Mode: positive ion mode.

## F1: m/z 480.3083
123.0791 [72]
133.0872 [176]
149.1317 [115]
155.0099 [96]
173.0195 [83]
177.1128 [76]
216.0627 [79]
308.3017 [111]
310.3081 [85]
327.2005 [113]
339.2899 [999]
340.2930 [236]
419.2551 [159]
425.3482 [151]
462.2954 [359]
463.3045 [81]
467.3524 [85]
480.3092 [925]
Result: Lipid: LPE 18:1 (C23H46NO7P, [M+H]+). Elutes at 359 s.
Peak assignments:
  480.3092: precursor
  462.2954: C23H45NO6P+ (loss of H2O)
  419.2551: C21H40O6P+ (loss of C2H7NO)
  339.2899: C21H39O3+
  310.3081: C20H40NO+
  216.0627: C5H15NO6P+
  173.0195: C3H10O6P+
  155.0099: C3H8O5P+
  149.1317: C11H17+
  133.0872: C9H11N+•
  123.0791: C8H11O+

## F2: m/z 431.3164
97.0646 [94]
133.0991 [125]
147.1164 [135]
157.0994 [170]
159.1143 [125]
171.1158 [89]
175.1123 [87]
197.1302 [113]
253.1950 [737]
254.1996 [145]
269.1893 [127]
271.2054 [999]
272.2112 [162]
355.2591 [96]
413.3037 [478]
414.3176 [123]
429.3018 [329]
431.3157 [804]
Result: Likely formula C27H42O4 ([M+H]+, ion C27H43O4+). Estimated probability 0.94. Elutes at 363 s.
Peak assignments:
  431.3157: precursor
  413.3037: C27H41O3+ (loss of H2O)
  271.2054: C19H27O+
  269.1893: C19H25O+
  253.1950: C19H25+
  171.1158: C13H15+
  147.1164: C11H15+
  97.0646: C6H9O+

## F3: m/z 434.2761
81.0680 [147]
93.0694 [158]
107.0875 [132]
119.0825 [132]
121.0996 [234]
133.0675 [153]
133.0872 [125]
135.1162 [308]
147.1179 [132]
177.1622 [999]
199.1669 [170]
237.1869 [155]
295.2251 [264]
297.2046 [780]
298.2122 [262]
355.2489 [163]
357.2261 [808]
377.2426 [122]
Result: Likely formula C21H36O8 ([M+NH4]+, ion C21H40NO8+). Class: Carboxylic acids and derivatives. Estimated probability 0.93. Elutes at 345 s.
Peak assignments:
  357.2261: C19H33O6+ (loss of C2H7NO2)
  297.2046: C17H29O4+
  295.2251: C18H31O3+
  177.1622: C13H21+
  135.1162: C10H15+
  121.0996: C9H13+
  93.0694: C7H9+
Structure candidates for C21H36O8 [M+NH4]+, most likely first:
  [7-acetyloxy-4,4-bis(3-acetyloxypropyl)heptyl] acetate, CC(=O)OCCCC(CCCOC(C)=O)(CCCOC(C)=O)CCCOC(C)=O, p=0.07
  [(2S,3S,4R)-2,3,4-triacetyloxytridecyl] acetate, CCCCCCCCCC(OC(C)=O)C(OC(C)=O)C(COC(C)=O)OC(C)=O, p=0.05
  other, p=0.88

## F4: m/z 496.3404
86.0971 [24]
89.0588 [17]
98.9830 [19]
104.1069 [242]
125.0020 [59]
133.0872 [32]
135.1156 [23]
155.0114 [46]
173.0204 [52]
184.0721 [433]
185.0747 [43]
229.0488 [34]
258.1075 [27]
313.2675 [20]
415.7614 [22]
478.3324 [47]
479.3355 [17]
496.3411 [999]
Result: [M+H]+ of LPC 16:0, C24H50NO7P (rule-based lipid annotation). Elutes at 354 s.
Peak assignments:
  496.3411: precursor
  258.1075: C8H21NO6P+
  184.0721: C5H15NO4P+
  173.0204: C3H10O6P+
  135.1156: C10H15+
  104.1069: C5H14NO+
  98.9830: H4O4P+
  86.0971: C5H12N+

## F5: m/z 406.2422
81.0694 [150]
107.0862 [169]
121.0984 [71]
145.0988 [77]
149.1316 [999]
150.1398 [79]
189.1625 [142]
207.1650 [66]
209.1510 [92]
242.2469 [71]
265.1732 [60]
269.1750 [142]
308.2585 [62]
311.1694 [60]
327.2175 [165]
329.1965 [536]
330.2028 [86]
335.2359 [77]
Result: Likely formula C19H32O8 ([M+NH4]+, ion C19H36NO8+). Class: Carboxylic acids and derivatives. Estimated probability 0.94. Elutes at 316 s.
Peak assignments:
  329.1965: C17H29O6+ (loss of C2H7NO2)
  311.1694: C13H27O8+ (loss of C6H9N)
  269.1750: C15H25O4+
  242.2469: C15H32NO+
  189.1625: C14H21+
  149.1316: C11H17+
  81.0694: C6H9+

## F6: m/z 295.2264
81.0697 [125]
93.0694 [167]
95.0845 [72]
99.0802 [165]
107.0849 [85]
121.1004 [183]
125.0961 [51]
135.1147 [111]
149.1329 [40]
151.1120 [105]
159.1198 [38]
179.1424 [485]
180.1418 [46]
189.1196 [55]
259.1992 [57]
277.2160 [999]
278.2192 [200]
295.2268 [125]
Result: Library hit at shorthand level: FA 18:3;O | C18H30O3 | [M+H]+. The places of the oxygens and of any double bond are not determined. Compound class: fatty acid. Elutes at 363 s.
Peak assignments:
  295.2268: precursor
  277.2160: C18H29O2+ (loss of H2O)
  179.1424: C12H19O+
  151.1120: C10H15O+
  121.1004: C9H13+
  107.0849: C8H11+
  99.0802: C6H11O+
  95.0845: C7H11+
  93.0694: C7H9+
  81.0697: C6H9+

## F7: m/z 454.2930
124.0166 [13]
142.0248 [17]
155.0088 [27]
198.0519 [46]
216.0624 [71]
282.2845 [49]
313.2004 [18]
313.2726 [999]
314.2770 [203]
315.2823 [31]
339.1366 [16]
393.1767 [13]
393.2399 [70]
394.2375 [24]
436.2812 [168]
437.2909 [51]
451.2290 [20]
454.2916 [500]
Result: LPE 16:0, C21H44NO7P, [M+H]+; lysophosphatidylethanolamine by its class-specific fragments. Elutes at 351 s.
Peak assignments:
  454.2916: precursor
  436.2812: C21H43NO6P+ (loss of H2O)
  393.2399: C19H38O6P+ (loss of C2H7NO)
  313.2726: C19H37O3+
  216.0624: C5H15NO6P+
  198.0519: C5H13NO5P+

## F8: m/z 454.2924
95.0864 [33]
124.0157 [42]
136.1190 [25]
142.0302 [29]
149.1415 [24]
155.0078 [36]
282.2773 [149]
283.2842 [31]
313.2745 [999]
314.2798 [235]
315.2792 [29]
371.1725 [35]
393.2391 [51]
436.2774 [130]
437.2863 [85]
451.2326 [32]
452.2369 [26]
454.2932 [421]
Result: Level 3: LPE 16:0 | C21H44NO7P | [M+H]+. Elutes at 353 s.
Peak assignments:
  454.2932: precursor
  393.2391: C19H38O6P+ (loss of C2H7NO)
  282.2773: C18H36NO+
  124.0157: C2H7NO3P+

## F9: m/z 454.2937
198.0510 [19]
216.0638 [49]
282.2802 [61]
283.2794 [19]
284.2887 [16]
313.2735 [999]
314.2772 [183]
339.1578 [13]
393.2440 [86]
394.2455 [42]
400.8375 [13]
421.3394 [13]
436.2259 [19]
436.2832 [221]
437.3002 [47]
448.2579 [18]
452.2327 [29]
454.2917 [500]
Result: Fragments are those of a lysophosphatidylethanolamine. Mass fits LPE 16:0, C21H44NO7P, as [M+H]+. Elutes at 352 s.
Peak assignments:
  454.2917: precursor
  436.2832: C21H43NO6P+ (loss of H2O)
  313.2735: C19H37O3+

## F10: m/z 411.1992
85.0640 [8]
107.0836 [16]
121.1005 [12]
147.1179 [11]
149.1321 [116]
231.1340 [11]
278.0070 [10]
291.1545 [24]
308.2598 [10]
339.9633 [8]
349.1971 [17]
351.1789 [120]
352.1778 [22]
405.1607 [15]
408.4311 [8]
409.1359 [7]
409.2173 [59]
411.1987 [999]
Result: Likely formula C19H32O8 ([M+Na]+, ion C19H32NaO8+). Class: Carboxylic acids and derivatives. Estimated probability 0.96. Elutes at 318 s.
Peak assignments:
  411.1987: precursor
  351.1789: C19H27O6+ (loss of H5NaO2)
  349.1971: C18H30NaO5+ (loss of CH2O3)
  291.1545: C15H24NaO4+
  231.1340: C13H20NaO2+
  149.1321: C11H17+
  121.1005: C9H13+
  85.0640: C5H9O+

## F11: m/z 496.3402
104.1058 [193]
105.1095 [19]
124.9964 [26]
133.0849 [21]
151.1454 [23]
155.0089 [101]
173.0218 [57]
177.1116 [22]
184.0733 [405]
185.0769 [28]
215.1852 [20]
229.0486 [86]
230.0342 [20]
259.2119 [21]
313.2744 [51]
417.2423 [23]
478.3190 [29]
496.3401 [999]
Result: Level 3: LPC 16:0 | C24H50NO7P | [M+H]+. Elutes at 353 s.
Peak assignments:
  496.3401: precursor
  184.0733: C5H15NO4P+
  155.0089: C3H8O5P+
  104.1058: C5H14NO+

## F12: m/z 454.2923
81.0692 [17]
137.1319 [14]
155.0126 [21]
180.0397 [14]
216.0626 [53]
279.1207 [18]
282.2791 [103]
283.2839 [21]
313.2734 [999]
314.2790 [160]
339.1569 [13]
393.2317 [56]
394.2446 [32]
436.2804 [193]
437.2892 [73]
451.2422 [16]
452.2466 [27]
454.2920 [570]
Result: LPE 16:0, C21H44NO7P, [M+H]+; lysophosphatidylethanolamine by its class-specific fragments. Elutes at 350 s.
Peak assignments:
  454.2920: precursor
  436.2804: C21H43NO6P+ (loss of H2O)
  313.2734: C19H37O3+
  282.2791: C18H36NO+
  216.0626: C5H15NO6P+

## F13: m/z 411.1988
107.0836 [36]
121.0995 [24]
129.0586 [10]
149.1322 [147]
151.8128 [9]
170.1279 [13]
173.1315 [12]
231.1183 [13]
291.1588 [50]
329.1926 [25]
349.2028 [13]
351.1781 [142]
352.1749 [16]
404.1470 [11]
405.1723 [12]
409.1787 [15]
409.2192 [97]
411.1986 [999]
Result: Likely formula C19H32O8 ([M+Na]+, ion C19H32NaO8+). Class: Carboxylic acids and derivatives. Estimated probability 0.94. Elutes at 318 s.
Peak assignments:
  411.1986: precursor
  291.1588: C17H23O4+
  231.1183: C9H20NaO5+
  173.1315: C13H17+
  149.1322: C11H17+

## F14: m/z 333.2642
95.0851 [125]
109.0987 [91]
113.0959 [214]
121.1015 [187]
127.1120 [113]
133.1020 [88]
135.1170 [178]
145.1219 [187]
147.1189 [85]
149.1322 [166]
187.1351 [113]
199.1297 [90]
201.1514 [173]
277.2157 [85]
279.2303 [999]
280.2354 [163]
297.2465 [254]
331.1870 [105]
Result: Likely formula C18H36O5 ([M+H]+, ion C18H37O5+). Estimated probability 0.93. Elutes at 288 s.
Peak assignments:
  279.2303: C18H31O2+ (loss of 3 H2O)
  149.1322: C11H17+
  145.1219: C8H17O2+
  135.1170: C10H15+
  127.1120: C8H15O+
  121.1015: C9H13+
  113.0959: C7H13O+
  95.0851: C7H11+
Structure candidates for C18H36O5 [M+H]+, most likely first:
  10,11,12-trihydroxyoctadecanoic acid, CCCCCCC(O)C(O)C(O)CCCCCCCCC(=O)O, p=0.09
  9,11,12-trihydroxyoctadecanoic acid, CCCCCCC(O)C(O)CC(O)CCCCCCCC(=O)O, p=0.04
  9,10,12-trihydroxyoctadecanoic acid, CCCCCCC(O)CC(O)C(O)CCCCCCCC(=O)O, p=0.04
  Isophloionolic acid, O=C(O)CCCCCCCC(O)C(O)CCCCCCCCO, p=0.03
  other, p=0.80

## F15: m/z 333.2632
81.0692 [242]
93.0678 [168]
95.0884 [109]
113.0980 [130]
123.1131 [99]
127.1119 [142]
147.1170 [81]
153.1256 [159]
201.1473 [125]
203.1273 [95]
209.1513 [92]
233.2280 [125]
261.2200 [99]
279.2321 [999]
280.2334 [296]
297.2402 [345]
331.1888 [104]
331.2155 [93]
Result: Likely formula C18H36O5 ([M+H]+, ion C18H37O5+). Class: Fatty Acyls. Estimated probability 0.94. Elutes at 289 s.
Peak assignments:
  297.2402: C18H33O3+ (loss of 2 H2O)
  279.2321: C18H31O2+ (loss of 3 H2O)
  261.2200: C18H29O+ (loss of H8O4)
  203.1273: C10H19O4+
  201.1473: C11H21O3+
  147.1170: C11H15+
  127.1119: C8H15O+
  81.0692: C6H9+
Structure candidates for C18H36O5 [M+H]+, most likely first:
  10,11,12-trihydroxyoctadecanoic acid, CCCCCCC(O)C(O)C(O)CCCCCCCCC(=O)O, p=0.09
  9,11,12-trihydroxyoctadecanoic acid, CCCCCCC(O)C(O)CC(O)CCCCCCCC(=O)O, p=0.04
  9,10,12-trihydroxyoctadecanoic acid, CCCCCCC(O)CC(O)C(O)CCCCCCCC(=O)O, p=0.04
  Isophloionolic acid, O=C(O)CCCCCCCC(O)C(O)CCCCCCCCO, p=0.03
  other, p=0.80

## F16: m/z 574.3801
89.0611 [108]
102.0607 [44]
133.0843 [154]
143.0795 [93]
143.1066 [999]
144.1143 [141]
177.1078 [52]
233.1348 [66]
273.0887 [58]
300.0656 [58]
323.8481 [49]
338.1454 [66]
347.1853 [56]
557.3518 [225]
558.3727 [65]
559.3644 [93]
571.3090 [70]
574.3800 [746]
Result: Ion formula C26H56NO12+; adduct and structure open. Estimated probability 0.95. Elutes at 265 s.
Peak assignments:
  574.3800: precursor
  557.3518: C26H53O12+ (loss of NH3)
  143.1066: C8H15O2+

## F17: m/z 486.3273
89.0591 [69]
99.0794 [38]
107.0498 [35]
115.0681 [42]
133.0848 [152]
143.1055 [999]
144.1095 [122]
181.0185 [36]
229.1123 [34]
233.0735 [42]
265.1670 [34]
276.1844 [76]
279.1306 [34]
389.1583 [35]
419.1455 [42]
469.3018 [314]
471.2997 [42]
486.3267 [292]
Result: Likely formula C22H44O10 ([M+NH4]+, ion C22H48NO10+). Estimated probability 0.91. Elutes at 259 s.
Peak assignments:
  486.3267: precursor
  469.3018: C22H45O10+ (loss of NH3)
  143.1055: C8H15O2+
  133.0848: C6H13O3+
  89.0591: C4H9O2+
Structure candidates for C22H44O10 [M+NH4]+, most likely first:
  CCCCCC(=O)OCCOCCOCCOCCOCCOCCOCCOCCO, p=0.45
  other, p=0.55

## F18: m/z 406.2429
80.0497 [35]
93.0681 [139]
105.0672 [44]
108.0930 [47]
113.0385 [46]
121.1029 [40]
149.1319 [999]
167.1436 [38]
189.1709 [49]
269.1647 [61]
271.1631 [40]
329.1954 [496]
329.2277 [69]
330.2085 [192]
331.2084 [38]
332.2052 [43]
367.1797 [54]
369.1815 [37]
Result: Likely formula C19H32O8 ([M+NH4]+, ion C19H36NO8+). Estimated probability 0.90. Elutes at 320 s.
Peak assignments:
  332.2052: C16H30NO6+ (loss of C3H6O2)
  329.1954: C17H29O6+ (loss of C2H7NO2)
  149.1319: C11H17+
  113.0385: C9H5+

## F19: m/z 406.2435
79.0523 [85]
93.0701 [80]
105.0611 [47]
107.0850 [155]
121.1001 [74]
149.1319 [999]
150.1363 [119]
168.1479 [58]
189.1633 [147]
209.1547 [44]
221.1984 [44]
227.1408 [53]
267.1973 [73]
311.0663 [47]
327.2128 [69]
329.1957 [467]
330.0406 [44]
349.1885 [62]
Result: Likely formula C19H32O8 ([M+NH4]+, ion C19H36NO8+). Estimated probability 0.94. Elutes at 317 s.
Peak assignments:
  329.1957: C17H29O6+ (loss of C2H7NO2)
  227.1408: C16H19O+
  189.1633: C14H21+
  149.1319: C11H17+
  121.1001: C9H13+
  107.0850: C8H11+
  93.0701: C7H9+

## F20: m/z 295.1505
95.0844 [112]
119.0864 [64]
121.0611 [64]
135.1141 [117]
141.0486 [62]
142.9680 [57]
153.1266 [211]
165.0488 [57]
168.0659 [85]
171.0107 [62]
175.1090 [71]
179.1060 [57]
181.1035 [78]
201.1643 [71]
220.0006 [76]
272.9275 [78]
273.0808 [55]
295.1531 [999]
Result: No confident match or formula. Elutes at 264 s.

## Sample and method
Sample origin: Homo sapiens
MS platform: maXis
Study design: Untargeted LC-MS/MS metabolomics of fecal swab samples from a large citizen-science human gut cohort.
Clinical group: unhealthy (not otherwise specified)
Extract: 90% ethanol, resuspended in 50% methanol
Material: feces
Data set: AmericanGut3K dataset
